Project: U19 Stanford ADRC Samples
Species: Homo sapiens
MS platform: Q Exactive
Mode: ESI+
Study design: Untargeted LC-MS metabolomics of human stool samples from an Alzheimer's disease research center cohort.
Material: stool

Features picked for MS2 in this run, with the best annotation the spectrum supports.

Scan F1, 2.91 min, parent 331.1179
99.0442/8[C5H7O2+]  107.0856/7[C8H11+]  109.0649/6[C7H9O+]  119.0858/8[C9H11+]  121.0649/11[C8H9O+]  121.1014/7[C9H13+]  123.0443/12[C7H7O2+]  123.0806/6[C8H11O+]  125.0601/11[C7H9O2+]  125.0964/7[C8H13O+]  127.1120/10  137.0601/7[C8H9O2+ (loss of C10H10O4)]  149.0599/100[C9H9O2+ (loss of C9H10O4)]  150.0632/8  153.0912/8[C9H13O2+ (loss of C9H6O4)]  161.0597/6[C10H9O2+ (loss of C8H10O4)]  163.1119/8[C11H15O+ (loss of C7H4O5)]  165.0548/9[C9H9O3+ (loss of C9H10O3)]  191.1070/10[C12H15O2+ (loss of C6H4O4)]  209.1175/46  210.1209/7  261.1487/7  277.1801/6  279.1596/7  295.0966/8[C18H15O4+ (loss of 2 H2O)]  295.1901/7  297.1698/21  313.1068/11[C18H17O5+ (loss of H2O)]
Result: C18H19O6+; most likely C18H18O6 as [M+H]+. No structure assigned.
Chance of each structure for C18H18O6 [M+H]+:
0.08 Americanol A, OCC=Cc1ccc2c(c1)OC(CO)C(c1ccc(O)c(O)c1)O2
0.03 3,4-bis[(3,4-dihydroxyphenyl)methyl]oxolan-2-one, O=C1OCC(Cc2ccc(O)c(O)c2)C1Cc1ccc(O)c(O)c1
0.89 none of these

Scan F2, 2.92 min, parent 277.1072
189.0550/21[C11H9O3+ (loss of C4H8O2)]  190.0578/2  191.0704/2  197.1177/6  215.1280/6  217.0497/45[C12H9O4+ (loss of C3H8O)]  218.0531/7  233.0810/7[C13H13O4+ (loss of C2H4O)]  259.0967/100[C15H15O4+ (loss of H2O)]  260.1001/17  277.1068/5[precursor]
Result: C15H17O5+; most likely C15H16O5 as [M+H]+. No structure assigned.

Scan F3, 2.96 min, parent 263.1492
55.0547/19[C4H7+]  57.0339/6[C3H5O+]  67.0546/12[C5H7+ (loss of C7H16O6)]  69.0338/10[C4H5O+ (loss of C8H18O5)]  79.0544/10[C6H7+ (loss of C6H16O6)]  81.0701/11[C6H9+ (loss of C6H14O6)]  83.0856/22[C6H11+ (loss of C6H12O6)]  93.0700/8[C7H9+ (loss of C5H14O6)]  97.1013/73[C7H13+ (loss of C5H10O6)]  99.0441/10  107.0857/24[C8H11+ (loss of C4H12O6)]  109.1013/6[C8H13+ (loss of C4H10O6)]  113.0599/6  120.0810/7  121.0649/11  123.0805/7  125.0963/100[C8H13O+ (loss of C4H10O5)]  126.0996/9  127.0757/6  135.0807/13[C9H11O+ (loss of C3H12O5)]  153.0912/9[C9H13O2+ (loss of C3H10O4)]  171.1017/29[C9H15O3+ (loss of C3H8O3)]  189.1125/68[C9H17O4+ (loss of C3H6O2)]  190.1158/6  227.1279/92[C12H19O4+ (loss of 2 H2O)]  228.1313/14  245.1384/52[C12H21O5+ (loss of H2O)]  246.1413/6
Result: [M+H]+ of C12H22O6. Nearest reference: MG 9:1;O2; the fit is partial.

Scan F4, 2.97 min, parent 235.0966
81.0701/3[C6H9+ (loss of C7H6O4)]  91.0542/3[C7H7+ (loss of C6H8O4)]  93.0700/3[C7H9+ (loss of C6H6O4)]  95.0492/3[C6H7O+ (loss of C7H8O3)]  95.0856/3[C7H11+ (loss of C6H4O4)]  97.0650/2  101.0599/51[C5H9O2+ (loss of C8H6O2)]  102.0632/4  107.0857/3[C8H11+ (loss of C5H4O4)]  109.0651/2  109.1013/3  119.0859/4[C9H11+ (loss of C4H4O4)]  121.0650/5[C8H9O+ (loss of C5H6O3)]  135.0807/3[C9H11O+ (loss of C4H4O3)]  149.0965/3[C10H13O+ (loss of C3H2O3)]  159.0652/5[C7H11O4+ (loss of C6H4)]  175.1123/3  189.0551/7[C11H9O3+ (loss of C2H6O)]  189.0909/2  191.0706/60[C11H11O3+ (loss of C2H4O)]  192.0659/4  192.0741/7  217.0497/12  217.0866/6[C13H13O3+ (loss of H2O)]  218.0448/8  218.0536/2  219.1020/2  235.0966/100[precursor]
Result: Composition C13H15O4+; not identified further.

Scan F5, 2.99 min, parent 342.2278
72.0811/36[C4H10N+]  81.0701/15[C6H9+]  86.0965/35[C5H12N+]  93.0698/10[C7H9+]  95.0856/11[C7H11+]  99.0442/9[C5H7O2+]  101.0598/9[C5H9O2+]  105.0336/10[C7H5O+]  105.0700/15[C8H9+]  107.0856/17[C8H11+]  119.0858/14[C9H11+]  121.1015/15[C9H13+]  132.1023/16[C6H14NO2+]  146.1179/15[C7H16NO2+ (loss of C11H16O3)]  147.1171/49[C11H15+ (loss of C7H17NO5)]  163.0754/15[C10H11O2+ (loss of C8H21NO3)]  163.1482/67[C12H19+ (loss of C6H13NO5)]  164.0707/26[C9H10NO2+ (loss of C9H22O3)]  164.1514/9  165.1275/18[C11H17O+ (loss of C7H15NO4)]  171.1494/28  182.0815/15[C9H12NO3+ (loss of C9H20O2)]  183.1018/9[C10H15O3+ (loss of C8H17NO2)]  193.1228/28[C12H17O2+ (loss of C6H15NO3)]  199.1445/11  324.2171/68[C18H30NO4+ (loss of H2O)]  325.2199/14  342.2278/100[precursor]
Result: Composition C18H32NO5+; not identified further.

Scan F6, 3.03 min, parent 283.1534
71.0495/39[C4H7O+]  81.0700/9[C6H9+]  93.0699/11[C7H9+ (loss of C8H14O5)]  95.0855/15[C7H11+ (loss of C8H12O5)]  97.0649/29[C6H9O+ (loss of C9H14O4)]  99.0441/100[C5H7O2+ (loss of C10H16O3)]  105.0338/8[C7H5O+ (loss of C8H18O4)]  109.0650/10[C7H9O+ (loss of C8H14O4)]  109.1015/9[C8H13+ (loss of C7H10O5)]  111.0807/10[C7H11O+ (loss of C8H12O4)]  123.0808/14[C8H11O+ (loss of C7H12O4)]  125.0600/17[C7H9O2+ (loss of C8H14O3)]  133.0650/11[C9H9O+ (loss of C6H14O4)]  137.0964/14[C9H13O+ (loss of C6H10O4)]  139.0757/46[C8H11O2+ (loss of C7H12O3)]  147.0807/12[C10H11O+ (loss of C5H12O4)]  149.0597/9[C9H9O2+ (loss of C6H14O3)]  155.1070/11[C9H15O2+ (loss of C6H8O3)]  165.0911/17[C10H13O2+ (loss of C5H10O3)]  183.1018/14[C10H15O3+ (loss of C5H8O2)]  191.1069/10[C12H15O2+ (loss of C3H8O3)]  207.1018/16[C12H15O3+ (loss of C3H8O2)]  219.1016/10[C13H15O3+ (loss of C2H8O2)]  247.1328/9[C15H19O3+ (loss of 2 H2O)]  249.1120/12[C14H17O4+ (loss of CH6O)]  265.1438/9[C15H21O4+ (loss of H2O)]  267.1230/14[C14H19O5+ (loss of CH4)]  283.1524/46[precursor]
Result: Composition C15H23O5+; not identified further.
Chance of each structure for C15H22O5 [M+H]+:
0.12 2,5,8,11,14-Pentadecanepentone, CC(=O)CCC(=O)CCC(=O)CCC(=O)CCC(C)=O
0.07 4,4-bis(2-oxopropyl)nonane-2,5,8-trione, CC(=O)CCC(=O)C(CC(C)=O)(CC(C)=O)CC(C)=O
0.81 none of these

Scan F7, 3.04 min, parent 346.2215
81.0701/32[C6H9+]  86.0965/56  95.0492/45[C6H7O+]  95.0857/46[C7H11+]  97.0648/38[C6H9O+]  99.0441/66[C5H7O2+]  107.0493/33[C7H7O+]  107.0857/48[C8H11+]  109.0649/33[C7H9O+]  109.1014/38[C8H13+]  121.1014/43[C9H13+]  123.0807/47[C8H11O+]  125.0599/42[C7H9O2+]  125.0963/36[C8H13O+]  127.0757/47[C7H11O2+]  137.0961/35[C9H13O+]  146.1176/41  149.0598/45[C9H9O2+ (loss of C8H23NO4)]  151.0757/30[C9H11O2+ (loss of C8H21NO4)]  153.0911/94[C9H13O2+ (loss of C8H19NO4)]  154.0865/100[C8H12NO2+ (loss of C9H20O4)]  171.1018/74[C9H15O3+ (loss of C8H17NO3)]  173.1286/68  183.1018/68[C10H15O3+ (loss of C7H17NO3)]  209.1175/79  275.1647/32[C17H23O3+ (loss of H9NO3)]  293.1747/91[C17H25O4+ (loss of 2 H2O + NH3)]  311.1853/60[C17H27O5+ (loss of H2O + NH3)]
Result: Composition C17H32NO6+; not identified further.

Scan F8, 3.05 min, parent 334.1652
107.0492/29[C7H7O+]  133.0650/56[C9H9O+]  134.0683/5  145.0650/8[C10H9O+ (loss of C8H15NO4)]  161.0597/5[C10H9O2+ (loss of C8H15NO3)]  179.0704/3  187.0756/23[C12H11O2+ (loss of C6H13NO3)]  188.0789/3  205.0862/13[C12H13O3+ (loss of C6H11NO2)]  239.1067/5[C16H15O2+ (loss of C2H9NO3)]  263.1067/17[C18H15O2+ (loss of H9NO3)]  264.1100/3  281.1172/100[C18H17O3+ (loss of 2 H2O + NH3)]  282.1206/20  299.1277/2
Result: C18H24NO5+; most likely C18H20O5 as [M+NH4]+. No structure assigned.

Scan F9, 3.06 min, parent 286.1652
72.0811/17  86.0965/25  95.0856/6[C7H11+ (loss of C7H13NO5)]  97.0649/6[C6H9O+ (loss of C8H15NO4)]  101.0598/20[C5H9O2+ (loss of C9H15NO3)]  111.0806/8[C7H11O+ (loss of C7H13NO4)]  113.0598/7[C6H9O2+ (loss of C8H15NO3)]  123.0806/6[C8H11O+ (loss of C6H13NO4)]  125.0600/100[C7H9O2+ (loss of C7H15NO3)]  126.0633/8  127.0756/26[C7H11O2+ (loss of C7H13NO3)]  129.0548/9[C6H9O3+ (loss of C8H15NO2)]  139.0757/12[C8H11O2+ (loss of C6H13NO3)]  142.1229/34  163.1118/6[C11H15O+ (loss of C3H9NO4)]  170.1177/10[C9H16NO2+ (loss of C5H8O3)]  187.1120/6[C13H15O+ (loss of CH9NO4)]  205.1225/10[C13H17O2+ (loss of CH7NO3)]  209.1175/36[C12H17O3+ (loss of C2H7NO2)]  215.1068/8[C14H15O2+ (loss of H9NO3)]  233.1172/12[C14H17O3+ (loss of 2 H2O + NH3)]  233.1537/8  245.0699/7  251.1279/74[C14H19O4+ (loss of H2O + NH3)]  252.1313/12  269.1384/84[C14H21O5+ (loss of NH3)]  270.1417/14  286.1660/5[precursor]
Result: Composition C14H24NO5+; not identified further.

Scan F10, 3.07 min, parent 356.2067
81.0700/3  86.0965/26[C5H12N+]  93.0699/3  95.0492/2  95.0855/3  107.0856/13[C8H11+]  109.0650/3  116.0708/2  119.0857/2  121.1015/3  132.1022/13[C6H14NO2+]  153.0912/2  163.1482/100[C12H19+ (loss of C6H11NO6)]  164.1516/12  197.1288/6  256.1082/2  263.1067/3  338.1963/12[C18H28NO5+ (loss of H2O)]  356.2069/89[precursor]
Result: Composition C18H30NO6+; not identified further. Likely class: Organooxygen compounds.

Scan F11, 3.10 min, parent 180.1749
107.0856/5[C8H11+ (loss of C4H11N)]  163.1481/100[C12H19+ (loss of NH3)]  164.1516/14  180.1749/27[precursor]
Result: Composition C12H22N+; not identified further. Likely class: Organonitrogen compounds.

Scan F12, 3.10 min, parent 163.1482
55.0547/10[C4H7+ (loss of C8H12)]  57.0704/20[C4H9+ (loss of C8H10)]  69.0702/5[C5H9+ (loss of C7H10)]  79.0545/2  81.0701/8[C6H9+ (loss of C6H10)]  83.0856/6[C6H11+ (loss of C6H8)]  89.0598/19  91.0543/2  93.0699/12[C7H9+ (loss of C5H10)]  95.0855/7[C7H11+ (loss of C5H8)]  101.0963/4  105.0336/6  105.0700/2  107.0856/83[C8H11+ (loss of C4H8)]  108.0889/5  121.1014/12[C9H13+ (loss of C3H6)]  123.0806/4  131.0491/2  135.1171/8[C10H15+ (loss of C2H4)]  136.0760/20  137.0794/2  145.1012/2  163.1482/100[precursor]
Result: Composition C12H19+; not identified further.

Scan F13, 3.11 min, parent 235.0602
99.0805/3  101.0598/3  105.0700/3  119.0860/4  189.0551/3  191.0819/3  217.0498/100[C12H9O4+ (loss of H2O)]  217.1227/4  218.0532/17  218.1542/2  235.0602/13[precursor]
Result: C12H11O5+; most likely C12H10O5 as [M+H]+. No structure assigned.

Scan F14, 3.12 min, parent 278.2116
58.0656/100[C3H8N+]  59.0690/3  81.0701/2  107.0857/2[C8H11+ (loss of C9H17NO2)]  120.0811/7  121.0650/10[C8H9O+ (loss of C9H19NO)]  133.0651/6  147.0807/6[C10H11O+ (loss of C7H17NO)]  160.0791/3  215.1432/7[C15H19O+ (loss of C2H9NO)]  243.0653/13  260.2011/18[C17H26NO+ (loss of H2O)]  261.2045/3  278.2116/13[precursor]
Result: [M+H]+ of C17H27NO2. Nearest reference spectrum Venlafaxine, COc1ccc(C(CN(C)C)C2(O)CCCCC2)cc1; the fit is partial, so an isomer is as likely. Ambiguous: Zenidolol (Cc1ccc(OCC(O)C(C)NC(C)C)c2c1CCC2) fits too.

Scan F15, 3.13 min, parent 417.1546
86.0965/4  93.0699/3  95.0492/4  95.0855/2  99.0442/4  101.0599/3  109.0650/3  125.0965/3  145.0651/4[C10H9O+]  149.0963/3  153.0914/4  165.0912/3  167.0705/100[C9H11O3+]  168.0738/12  173.0600/22[C11H9O2+]  181.0498/21[C9H9O4+]  183.1021/3  205.0864/7[C12H13O3+]  233.0810/11[C13H13O4+ (loss of C9H12O4)]  235.0967/3  293.1499/3  326.0659/8  344.0768/9  347.1850/3  365.1969/3  383.2067/2  387.1443/7[C21H23O7+ (loss of CH2O)]  417.1548/17[precursor]
Result: Composition C22H25O8+; not identified further.

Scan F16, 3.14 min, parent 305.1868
67.0546/3  81.0701/4  93.0699/2  95.0856/12[C7H11+]  99.0442/3  107.0856/4[C8H11+ (loss of C9H14N2O3)]  108.0809/6[C7H10N+ (loss of C10H15NO3)]  109.1013/3  120.0810/4  121.1014/2  123.0806/4[C8H11O+ (loss of C9H14N2O2)]  124.0759/7[C7H10NO+ (loss of C10H15NO2)]  125.0964/2  133.1016/2  138.0917/17[C8H12NO+ (loss of C9H13NO2)]  164.0707/5[C9H10NO2+ (loss of C8H15NO)]  166.0864/30[C9H12NO2+ (loss of C8H13NO)]  167.0885/3  168.1021/5[C9H14NO2+ (loss of C8H11NO)]  180.1022/100[C10H14NO2+ (loss of C7H11NO)]  181.1056/11  189.0550/7[C11H9O3+ (loss of C6H16N2)]  211.1328/3  217.0497/17  245.1650/15[C15H21N2O+ (loss of C2H4O2)]  246.1683/2  287.1393/4  305.1861/13[precursor]
Result: Composition C17H25N2O3+; not identified further.

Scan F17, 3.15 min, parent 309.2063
57.0340/14[C3H5O+]  59.0496/100[C3H7O+]  81.0701/30[C6H9+]  85.0650/28[C5H9O+]  93.0700/25[C7H9+]  95.0856/31[C7H11+]  98.0601/16  99.0442/27[C5H7O2+]  99.0806/24[C6H11O+]  107.0857/32[C8H11+]  109.0650/20[C7H9O+]  109.1014/27[C8H13+]  116.0708/29  117.0913/15[C6H13O2+ (loss of C12H16O2)]  119.0858/17[C9H11+ (loss of C9H18O4)]  121.1014/36[C9H13+ (loss of C9H16O4)]  123.0806/27[C8H11O+ (loss of C10H18O3)]  125.0599/17[C7H9O2+ (loss of C11H20O2)]  125.0963/27[C8H13O+ (loss of C10H16O3)]  127.0757/14[C7H11O2+ (loss of C11H18O2)]  133.1015/20[C10H13+ (loss of C8H16O4)]  145.1013/15[C11H13+ (loss of C7H16O4)]  149.0962/15[C10H13O+ (loss of C8H16O3)]  163.1119/17[C11H15O+ (loss of C7H14O3)]  173.1328/15[C13H17+ (loss of C5H12O4)]  209.1174/22[C12H17O3+ (loss of C6H12O)]  273.1852/18[C18H25O2+ (loss of 2 H2O)]  291.1956/20[C18H27O3+ (loss of H2O)]
Result: Composition C18H29O4+; not identified further.

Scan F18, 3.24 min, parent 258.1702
67.0546/8[C5H7+ (loss of C8H17NO4)]  81.0701/12[C6H9+ (loss of C7H15NO4)]  93.0700/14[C7H9+ (loss of C6H15NO4)]  95.0856/100[C7H11+ (loss of C6H13NO4)]  97.1012/10[C7H13+ (loss of C6H11NO4)]  99.0441/9[C5H7O2+ (loss of C8H17NO2)]  101.0598/38[C5H9O2+ (loss of C8H15NO2)]  107.0856/14[C8H11+ (loss of C5H13NO4)]  109.1015/9[C8H13+ (loss of C5H11NO4)]  119.0858/17[C9H11+ (loss of C4H13NO4)]  121.1014/63[C9H13+ (loss of C4H11NO4)]  123.0805/11[C8H11O+ (loss of C5H13NO3)]  125.0964/13[C8H13O+ (loss of C5H11NO3)]  129.0548/40[C6H9O3+ (loss of C7H15NO)]  135.1173/9[C10H15+ (loss of C3H9NO4)]  139.1121/27[C9H15O+ (loss of C4H9NO3)]  145.1013/8[C11H13+ (loss of C2H11NO4)]  163.1117/32[C11H15O+ (loss of C2H9NO3)]  165.0913/14[C10H13O2+ (loss of C3H11NO2)]  181.1226/67[C11H17O2+ (loss of C2H7NO2)]  183.1020/27[C10H15O3+ (loss of C3H9NO)]  205.0861/7  205.1227/16[C13H17O2+ (loss of 2 H2O + NH3)]  215.1279/35[C11H19O4+ (loss of C2H5N)]  223.1330/35[C13H19O3+ (loss of H2O + NH3)]  225.1486/20  241.1435/70[C13H21O4+ (loss of NH3)]  242.1472/11
Result: Composition C13H24NO4+; not identified further.

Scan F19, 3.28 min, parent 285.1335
81.0701/6[C6H9+]  101.0234/7[C4H5O3+ (loss of C10H16O3)]  107.0857/10[C8H11+ (loss of C6H10O6)]  121.0650/10[C8H9O+ (loss of C6H12O5)]  121.1014/7[C9H13+ (loss of C5H8O6)]  123.1170/5[C9H15+ (loss of C5H6O6)]  125.0600/11[C7H9O2+ (loss of C7H12O4)]  145.1015/7[C11H13+ (loss of C3H8O6)]  149.0963/14[C10H13O+ (loss of C4H8O5)]  153.0548/16[C8H9O3+ (loss of C6H12O3)]  163.1118/8[C11H15O+ (loss of C3H6O5)]  165.0548/49[C9H9O3+ (loss of C5H12O3)]  167.0704/37[C9H11O3+ (loss of C5H10O3)]  189.0912/11[C12H13O2+ (loss of C2H8O4)]  193.0500/11  203.1070/14[C13H15O2+ (loss of CH6O4)]  205.1226/12[C13H17O2+ (loss of CH4O4)]  207.1019/100[C12H15O3+ (loss of C2H6O3)]  208.1053/15  211.0604/24[C10H11O5+ (loss of C4H10O)]  221.1174/15[C13H17O3+ (loss of CH2O2 + H2O)]  223.1329/17[C13H19O3+ (loss of CH2O3)]  225.1122/6[C12H17O4+ (loss of C2H4O2)]  231.1017/9[C14H15O3+ (loss of 3 H2O)]  249.1122/43[C14H17O4+ (loss of 2 H2O)]  250.1156/8  251.1280/8  267.1230/21[C14H19O5+ (loss of H2O)]
Result: C14H21O6+; most likely C14H20O6 as [M+H]+. No structure assigned.
Chance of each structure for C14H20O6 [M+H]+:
0.21 Cc1c(CCCC(C)O)oc(CCC(=O)O)c1C(=O)O
0.79 none of these

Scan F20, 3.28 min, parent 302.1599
81.0700/9[C6H9+]  95.0856/11[C7H11+]  99.0442/11[C5H7O2+]  109.1013/9[C8H13+ (loss of C6H11NO6)]  132.0295/24  148.0760/9  149.0963/20[C10H13O+ (loss of C4H11NO5)]  153.0547/10[C8H9O3+ (loss of C6H15NO3)]  163.1118/9[C11H15O+ (loss of C3H9NO5)]  165.0548/22[C9H9O3+ (loss of C5H15NO3)]  189.0912/11[C12H13O2+ (loss of C2H11NO4)]  193.0500/9  203.1073/14[C13H15O2+ (loss of CH9NO4)]  207.1019/100[C12H15O3+ (loss of C2H9NO3)]  208.1052/12  211.0603/27  221.1170/10[C13H17O3+ (loss of CH7NO3)]  225.1124/10[C12H17O4+ (loss of C2H7NO2)]  231.1017/11[C14H15O3+ (loss of H9NO3)]  249.1123/69[C14H17O4+ (loss of 2 H2O + NH3)]  249.1482/10  250.1153/12  257.1284/21  267.1228/61[C14H19O5+ (loss of H2O + NH3)]  267.1599/10  268.1258/10  285.1232/14  285.1344/10[C14H21O6+ (loss of NH3)]
Result: Composition C14H24NO6+; not identified further.

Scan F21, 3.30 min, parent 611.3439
55.0547/12[C4H7+]  83.0856/10[C6H11+]  91.8916/9  120.0813/7[C8H10N+]  126.0915/10[C7H12NO+]  142.1154/5  149.0598/7[C9H9O2+]  167.0704/7[C9H11O3+]  180.1022/31[C10H14NO2+]  194.0818/11[C10H12NO3+]  210.0872/6[C9H12N3O3+]  231.1130/12[C13H15N2O2+]  285.1600/15[C17H21N2O2+]  301.1552/27[C17H21N2O3+]  302.1579/7  320.2567/5  329.1500/10[C18H21N2O4+]  343.1653/37[C19H23N2O4+]  344.1730/100[C19H24N2O4+•]  345.1770/22  356.9951/5  367.2082/6  387.3657/5  468.2182/8[C30H30NO4+ (loss of C3H17N3O3)]  468.2490/61[C26H34N3O5+ (loss of C7H13NO2)]  469.2545/26  506.0687/5  593.3340/20[C33H45N4O6+ (loss of H2O)]
Result: C33H47N4O7+; most likely C33H46N4O7 as [M+H]+. No structure assigned. Likely class: Tetrapyrroles and derivatives.

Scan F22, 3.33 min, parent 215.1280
67.0546/11[C5H7+ (loss of C6H12O4)]  81.0701/15[C6H9+ (loss of C5H10O4)]  91.0542/21[C7H7+ (loss of C4H12O4)]  93.0700/10[C7H9+ (loss of C4H10O4)]  95.0856/10[C7H11+ (loss of C4H8O4)]  97.0649/26[C6H9O+ (loss of C5H10O3)]  99.0441/10[C5H7O2+ (loss of C6H12O2)]  105.0702/13[C8H9+ (loss of C3H10O4)]  107.0858/15[C8H11+ (loss of C3H8O4)]  109.1014/29[C8H13+ (loss of C3H6O4)]  111.0807/7[C7H11O+ (loss of C4H8O3)]  119.0858/16[C9H11+ (loss of C2H8O4)]  121.1015/21[C9H13+ (loss of C2H6O4)]  123.0807/15[C8H11O+ (loss of C3H8O3)]  133.1015/100[C10H13+ (loss of CH6O4)]  134.1047/10  135.1171/7[C10H15+ (loss of CH4O4)]  145.1013/8  151.1120/52[C10H15O+ (loss of CH2O2 + H2O)]  152.1156/7  161.0961/20[C11H13O+ (loss of 3 H2O)]  163.1118/11  179.1070/12[C11H15O2+ (loss of 2 H2O)]  181.0861/8[C10H13O3+ (loss of CH6O)]  181.1225/23  197.1180/13[C11H17O3+ (loss of H2O)]  199.1332/7  215.1280/92[precursor]
Result: Composition C11H19O4+; not identified further.
